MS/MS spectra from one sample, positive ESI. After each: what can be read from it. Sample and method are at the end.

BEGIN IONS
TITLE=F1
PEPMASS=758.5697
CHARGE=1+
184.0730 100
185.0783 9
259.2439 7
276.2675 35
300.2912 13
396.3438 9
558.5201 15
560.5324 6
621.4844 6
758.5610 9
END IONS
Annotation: phosphatidylcholine; PC 34:2; C42H80NO8P; [M+H]+. It comes off at 10.3 min.
Fragment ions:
184.0730 C5H15NO4P+
276.2675 C19H34N+
758.5610 C42H81NO8P+ (precursor)

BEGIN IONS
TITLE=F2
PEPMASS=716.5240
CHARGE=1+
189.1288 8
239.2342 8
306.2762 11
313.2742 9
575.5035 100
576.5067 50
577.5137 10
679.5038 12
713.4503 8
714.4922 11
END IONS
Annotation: PE 34:2, C39H74NO8P, [M+H]+; phosphatidylethanolamine by its class-specific fragments. It comes off at 8.5 min.
Fragment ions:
313.2742 C19H37O3+
575.5035 C37H67O4+

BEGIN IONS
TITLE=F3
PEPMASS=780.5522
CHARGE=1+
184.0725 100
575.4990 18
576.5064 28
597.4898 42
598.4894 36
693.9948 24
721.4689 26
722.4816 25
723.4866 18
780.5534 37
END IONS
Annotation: Ion formula C42H80NNaO8P+; adduct and structure open. Likely class: Glycerophospholipids. This ion alone may not settle the call. It comes off at 12.1 min.
Fragment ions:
575.4990 C35H68NaO4+
597.4898 C39H65O4+
722.4816 C39H72NaO8P+•
780.5534 C42H80NNaO8P+ (precursor)

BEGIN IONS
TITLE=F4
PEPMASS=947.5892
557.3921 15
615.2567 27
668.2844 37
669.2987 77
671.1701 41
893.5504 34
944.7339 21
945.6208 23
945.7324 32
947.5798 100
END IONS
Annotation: No annotation. It comes off at 11.1 min.

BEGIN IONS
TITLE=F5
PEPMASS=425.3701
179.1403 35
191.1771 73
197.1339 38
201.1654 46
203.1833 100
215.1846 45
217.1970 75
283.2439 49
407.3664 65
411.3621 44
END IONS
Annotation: No annotation. It comes off at 9.5 min.

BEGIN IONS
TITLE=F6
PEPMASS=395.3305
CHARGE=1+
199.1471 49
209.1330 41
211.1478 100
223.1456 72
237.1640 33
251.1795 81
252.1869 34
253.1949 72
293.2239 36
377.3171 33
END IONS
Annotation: Ion formula C28H43O+; adduct and structure open. It comes off at 8.9 min.
Fragment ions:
199.1471 C15H19+
209.1330 C16H17+
211.1478 C16H19+
237.1640 C18H21+
251.1795 C19H23+
252.1869 C19H24+•
253.1949 C19H25+
Chance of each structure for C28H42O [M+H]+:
CC(C)C(C)C=CC(C)C1CC=C2C3=C(CCC21C)C1(C)CCC(O)CC1=CC3: 0.11
other: 0.89

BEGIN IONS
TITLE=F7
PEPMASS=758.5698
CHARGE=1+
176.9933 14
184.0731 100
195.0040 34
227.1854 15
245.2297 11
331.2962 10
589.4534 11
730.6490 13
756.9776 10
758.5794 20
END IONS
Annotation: [M+H]+ of PC 34:2, C42H80NO8P (rule-based lipid annotation). It comes off at 11.9 min.
Fragment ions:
184.0731 C5H15NO4P+

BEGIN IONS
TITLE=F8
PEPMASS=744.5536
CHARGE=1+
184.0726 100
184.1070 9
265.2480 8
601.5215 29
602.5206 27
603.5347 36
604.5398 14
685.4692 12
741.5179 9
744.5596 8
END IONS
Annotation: Ion formula C41H79NO8P+; adduct and structure open. Likely class: Glycerophospholipids. It comes off at 9.2 min.
Fragment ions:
184.0726 C5H15NO4P+
603.5347 C39H71O4+
744.5596 C41H79NO8P+ (precursor)

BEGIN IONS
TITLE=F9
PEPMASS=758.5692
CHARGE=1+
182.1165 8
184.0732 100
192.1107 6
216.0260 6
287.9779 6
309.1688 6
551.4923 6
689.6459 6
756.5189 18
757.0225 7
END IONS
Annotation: phosphatidylcholine; PC 34:2; C42H80NO8P; [M+H]+. Only the total of carbons and double bonds is known. It comes off at 10.9 min.
Fragment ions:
182.1165 C10H16NO2+
184.0732 C5H15NO4P+
216.0260 C4H11NO7P+
309.1688 C17H25O5+

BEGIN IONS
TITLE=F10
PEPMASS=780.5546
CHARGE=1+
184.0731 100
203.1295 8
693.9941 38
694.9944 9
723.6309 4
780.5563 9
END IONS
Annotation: [M+H]+ of PC 36:5, C44H78NO8P (rule-based lipid annotation). It comes off at 10.0 min.
Fragment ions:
184.0731 C5H15NO4P+
780.5563 C44H79NO8P+ (precursor)

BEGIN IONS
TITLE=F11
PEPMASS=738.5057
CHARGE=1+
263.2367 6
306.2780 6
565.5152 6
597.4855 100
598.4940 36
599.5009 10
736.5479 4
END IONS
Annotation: [M+H]+ of PE 36:5, C41H72NO8P (rule-based lipid annotation). It comes off at 9.6 min.
Fragment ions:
263.2367 C18H31O+
306.2780 C20H36NO+
598.4940 C35H69NO4P+
599.5009 C39H67O4+

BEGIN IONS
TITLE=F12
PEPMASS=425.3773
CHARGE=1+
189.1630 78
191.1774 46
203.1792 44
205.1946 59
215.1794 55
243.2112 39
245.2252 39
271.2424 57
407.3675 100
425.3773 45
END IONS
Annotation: Ion formula C30H49O+; adduct and structure open. It comes off at 10.0 min.
Fragment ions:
189.1630 C14H21+
203.1792 C15H23+
205.1946 C15H25+
215.1794 C16H23+
243.2112 C18H27+
245.2252 C18H29+
271.2424 C20H31+
407.3675 C30H47+ loss of H2O
425.3773 C30H49O+ (precursor)

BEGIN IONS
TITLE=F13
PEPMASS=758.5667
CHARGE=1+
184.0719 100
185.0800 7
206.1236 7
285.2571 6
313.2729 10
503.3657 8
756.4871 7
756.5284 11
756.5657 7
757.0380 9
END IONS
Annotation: PC 34:2, C42H80NO8P, [M+H]+; phosphatidylcholine by its class-specific fragments. It comes off at 10.9 min.
Fragment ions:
184.0719 C9H12O4+•
185.0800 C9H13O4+
285.2571 C21H33+
313.2729 C19H37O3+

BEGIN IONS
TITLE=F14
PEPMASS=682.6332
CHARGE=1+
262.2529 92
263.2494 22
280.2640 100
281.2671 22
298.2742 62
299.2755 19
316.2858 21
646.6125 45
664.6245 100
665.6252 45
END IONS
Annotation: C42H84NO5+; most likely C42H83NO5 as [M+H]+. No structure assigned. Likely class: Sphingolipids. It comes off at 10.5 min.
Fragment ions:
262.2529 C18H32N+
280.2640 C18H34NO+
298.2742 C18H36NO2+
316.2858 C18H38NO3+
646.6125 C42H80NO3+ loss of 2 H2O
664.6245 C42H82NO4+ loss of H2O

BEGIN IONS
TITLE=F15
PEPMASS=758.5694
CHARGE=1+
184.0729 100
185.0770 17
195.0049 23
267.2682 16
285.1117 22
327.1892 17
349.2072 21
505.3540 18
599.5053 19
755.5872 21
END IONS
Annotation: Fragments are those of a phosphatidylcholine. Mass fits PC 34:2, C42H80NO8P, as [M+H]+. It comes off at 11.9 min.
Fragment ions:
184.0729 C5H15NO4P+
195.0049 C5H8O6P+
267.2682 C18H35O+
285.1117 C17H17O4+
599.5053 C39H67O4+

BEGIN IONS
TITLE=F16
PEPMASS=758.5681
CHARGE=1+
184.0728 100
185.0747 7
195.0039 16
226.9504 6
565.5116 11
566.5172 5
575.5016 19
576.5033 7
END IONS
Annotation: phosphatidylcholine; PC 34:2; C42H80NO8P; [M+H]+. It comes off at 12.1 min.
Fragment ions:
184.0728 C5H15NO4P+
575.5016 C37H67O4+

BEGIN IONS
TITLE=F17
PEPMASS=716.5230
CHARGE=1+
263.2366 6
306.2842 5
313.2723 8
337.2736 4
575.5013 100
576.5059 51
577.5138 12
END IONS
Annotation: Lipid: PE 34:2 (C39H74NO8P, [M+H]+). Only the total of carbons and double bonds is known. It comes off at 9.4 min.
Fragment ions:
263.2366 C18H31O+
313.2723 C19H37O3+
337.2736 C21H37O3+
575.5013 C37H67O4+

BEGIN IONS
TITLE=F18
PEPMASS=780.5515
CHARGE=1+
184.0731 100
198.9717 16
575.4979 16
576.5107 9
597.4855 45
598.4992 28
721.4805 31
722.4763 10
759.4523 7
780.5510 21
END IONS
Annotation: Ion formula C42H80NNaO8P+; adduct and structure open. Likely class: Glycerophospholipids. This ion alone may not settle the call. It comes off at 12.1 min.
Fragment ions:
575.4979 C35H68NaO4+
721.4805 C39H71NaO8P+ loss of C3H9N
780.5510 C42H80NNaO8P+ (precursor)

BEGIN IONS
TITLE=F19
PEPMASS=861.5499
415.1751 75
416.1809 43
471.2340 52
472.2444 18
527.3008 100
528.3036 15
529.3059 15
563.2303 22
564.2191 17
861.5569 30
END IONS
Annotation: No confident match or formula. It comes off at 9.7 min.

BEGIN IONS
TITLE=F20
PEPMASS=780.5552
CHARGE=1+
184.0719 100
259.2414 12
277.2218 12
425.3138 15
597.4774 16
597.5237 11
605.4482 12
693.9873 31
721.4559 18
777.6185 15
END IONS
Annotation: Lipid: PC 36:5 (C44H78NO8P, [M+H]+). It comes off at 11.2 min.
Fragment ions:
184.0719 C9H12O4+•
259.2414 C19H31+
425.3138 C24H43NO5+•
597.5237 C40H69O3+

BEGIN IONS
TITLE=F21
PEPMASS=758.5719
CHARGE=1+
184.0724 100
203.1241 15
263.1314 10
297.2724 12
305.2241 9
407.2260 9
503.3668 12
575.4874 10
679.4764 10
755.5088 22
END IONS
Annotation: Level 3: PC 34:2 | C42H80NO8P | [M+H]+. It comes off at 10.1 min.
Fragment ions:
184.0724 C5H15NO4P+
305.2241 C16H34O3P+

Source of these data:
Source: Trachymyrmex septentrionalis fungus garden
Instrument: maXis
Method: C18 reversed phase, ESI, maXis Q-TOF
Material: fungus garden
Extract: dichloromethane/methanol
Title: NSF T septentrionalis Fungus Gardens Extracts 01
